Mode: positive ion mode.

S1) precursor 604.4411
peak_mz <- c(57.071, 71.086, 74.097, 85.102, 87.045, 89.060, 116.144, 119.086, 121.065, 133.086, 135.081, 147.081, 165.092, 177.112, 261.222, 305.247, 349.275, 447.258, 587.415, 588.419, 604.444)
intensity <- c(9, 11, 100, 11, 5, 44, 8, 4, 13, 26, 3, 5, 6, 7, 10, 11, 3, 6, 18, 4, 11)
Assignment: Tentative composition C32H62NO9+. (p = 0.79). Retention 1.7 min.
Peaks: 604.444 = C32H62NO9+ (precursor); 261.222 = C18H29O+; 165.092 = C10H13O2+; 147.081 = C10H11O+; 121.065 = C8H9O+; 87.045 = C4H7O2+; 85.102 = C6H13+; 71.086 = C5H11+; 57.071 = C4H9+

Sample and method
Organism or sample type: Homo sapiens
Preparation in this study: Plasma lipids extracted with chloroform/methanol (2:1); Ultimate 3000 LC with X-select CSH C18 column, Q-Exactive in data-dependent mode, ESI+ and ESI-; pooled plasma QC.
Run details: material: plasma; method: positive mode (ESI+); extract: chloroform/methanol (2:1)
Data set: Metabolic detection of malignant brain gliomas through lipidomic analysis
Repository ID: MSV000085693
